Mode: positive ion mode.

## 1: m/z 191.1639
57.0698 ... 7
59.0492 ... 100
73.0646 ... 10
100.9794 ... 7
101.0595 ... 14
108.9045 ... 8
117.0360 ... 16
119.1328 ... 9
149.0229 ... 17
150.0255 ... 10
Ion C10H23O3+, likely [M+H]+ of C10H22O3; structure open. (p = 0.97). RT 12.9 min.
Structure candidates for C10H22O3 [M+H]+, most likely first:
- 0.17 1-(1-butoxypropan-2-yloxy)propan-2-ol, CCCCOCC(C)OCC(C)O
- 0.03 3-(3-butoxypropoxy)propan-1-ol, CCCCOCCCOCCCO (in silico)
- 0.80 other
Assigned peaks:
- 57.0698 C4H9+
- 59.0492 C3H7O+
- 73.0646 C4H9O+
- 101.0595 C5H9O2+ (C5H14O lost)

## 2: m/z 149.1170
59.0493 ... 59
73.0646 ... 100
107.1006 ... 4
The ion is C7H17O3+. Likely class: Organooxygen compounds. (p = 0.99). RT 13.2 min.
Assigned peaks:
- 59.0493 C3H7O+ (C4H10O2 lost)
- 73.0646 C4H9O+ (C3H8O2 lost)

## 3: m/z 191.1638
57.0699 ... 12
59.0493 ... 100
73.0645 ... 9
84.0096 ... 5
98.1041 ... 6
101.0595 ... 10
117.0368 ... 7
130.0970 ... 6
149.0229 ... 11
Ion C10H23O3+, likely [M+H]+ of C10H22O3; structure open. (p = 0.95). RT 13.3 min.
Structure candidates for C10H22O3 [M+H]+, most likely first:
- 0.17 1-(1-butoxypropan-2-yloxy)propan-2-ol, CCCCOCC(C)OCC(C)O
- 0.03 3-(3-butoxypropoxy)propan-1-ol, CCCCOCCCOCCCO (in silico)
- 0.80 other
Assigned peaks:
- 57.0699 C4H9+
- 59.0493 C3H7O+
- 73.0645 C4H9O+
- 101.0595 C5H9O2+ (C5H14O lost)

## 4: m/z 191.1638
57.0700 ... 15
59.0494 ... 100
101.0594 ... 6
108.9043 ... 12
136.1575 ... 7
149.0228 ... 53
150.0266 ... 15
Ion C10H23O3+, likely [M+H]+ of C10H22O3; structure open. Likely class: Organooxygen compounds. (p = 0.95). RT 13.5 min.
Structure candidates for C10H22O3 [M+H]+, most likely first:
- 0.17 1-(1-butoxypropan-2-yloxy)propan-2-ol, CCCCOCC(C)OCC(C)O
- 0.03 3-(3-butoxypropoxy)propan-1-ol, CCCCOCCCOCCCO (in silico)
- 0.80 other
Assigned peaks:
- 57.0700 C4H9+
- 59.0494 C3H7O+
- 101.0594 C5H9O2+ (C5H14O lost)

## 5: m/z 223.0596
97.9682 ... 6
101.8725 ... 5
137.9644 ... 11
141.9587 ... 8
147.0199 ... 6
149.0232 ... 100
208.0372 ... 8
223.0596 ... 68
Ion C11H11O5+, likely [M+H]+ of C11H10O5; structure open. (p = 0.91). RT 13.0 min.
Structure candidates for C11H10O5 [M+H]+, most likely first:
- 0.05 ethyl 2-(1,3-benzodioxol-5-yl)-2-oxoacetate, CCOC(=O)C(=O)c1ccc2c(c1)OCO2
- 0.04 2-(2-oxopropoxycarbonyl)benzoic acid, CC(=O)COC(=O)c1ccccc1C(=O)O
- 0.03 2-(oxiran-2-ylmethoxycarbonyl)benzoic acid, O=C(O)c1ccccc1C(=O)OCC1CO1
- 0.88 other
Assigned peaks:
- 149.0232 C8H5O3+ (C3H6O2 lost)
- 223.0596 C11H11O5+ precursor

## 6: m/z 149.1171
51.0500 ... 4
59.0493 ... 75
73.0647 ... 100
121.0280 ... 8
Ion C7H17O3+, likely [M+H]+ of C7H16O3; structure open. (p = 0.98). RT 13.0 min.
Structure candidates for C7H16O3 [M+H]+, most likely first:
- 0.21 1-(1-methoxypropan-2-yloxy)propan-2-ol, COCC(C)OCC(C)O
- 0.03 2-(2-methoxypropoxy)propan-1-ol, COC(C)COC(C)CO
- 0.76 other
Assigned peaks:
- 59.0493 C3H7O+ (C4H10O2 lost)
- 73.0647 C4H9O+ (C3H8O2 lost)

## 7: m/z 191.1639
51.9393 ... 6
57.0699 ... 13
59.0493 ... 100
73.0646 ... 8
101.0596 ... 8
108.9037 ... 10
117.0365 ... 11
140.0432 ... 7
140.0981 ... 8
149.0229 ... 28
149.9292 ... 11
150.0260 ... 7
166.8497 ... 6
Ion C10H23O3+, likely [M+H]+ of C10H22O3; structure open. Likely class: Organooxygen compounds. (p = 0.97). RT 13.1 min.
Structure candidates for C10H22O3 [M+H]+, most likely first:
- 0.17 1-(1-butoxypropan-2-yloxy)propan-2-ol, CCCCOCC(C)OCC(C)O
- 0.03 3-(3-butoxypropoxy)propan-1-ol, CCCCOCCCOCCCO (in silico)
- 0.80 other
Assigned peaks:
- 57.0699 C4H9+
- 59.0493 C3H7O+
- 73.0646 C4H9O+
- 101.0596 C5H9O2+ (C5H14O lost)

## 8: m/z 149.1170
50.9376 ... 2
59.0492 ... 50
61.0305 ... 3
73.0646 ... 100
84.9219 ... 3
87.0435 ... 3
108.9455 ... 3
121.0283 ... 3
Ion C7H17O3+, likely [M+H]+ of C7H16O3; structure open. (p = 0.98). RT 13.4 min.
Structure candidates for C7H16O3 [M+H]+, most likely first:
- 0.21 1-(1-methoxypropan-2-yloxy)propan-2-ol, COCC(C)OCC(C)O
- 0.03 2-(2-methoxypropoxy)propan-1-ol, COC(C)COC(C)CO
- 0.76 other
Assigned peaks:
- 59.0492 C3H7O+ (C4H10O2 lost)
- 73.0646 C4H9O+ (C3H8O2 lost)

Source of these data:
The study covers: Aspergillaceae sp., Meruliaceae sp.
Instrument: Q Exactive Plus
Preparation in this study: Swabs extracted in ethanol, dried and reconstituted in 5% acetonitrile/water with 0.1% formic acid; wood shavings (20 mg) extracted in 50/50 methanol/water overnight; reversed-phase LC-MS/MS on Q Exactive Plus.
Material: unwetted wood shavings
Extract: 50/50 methanol/water
Data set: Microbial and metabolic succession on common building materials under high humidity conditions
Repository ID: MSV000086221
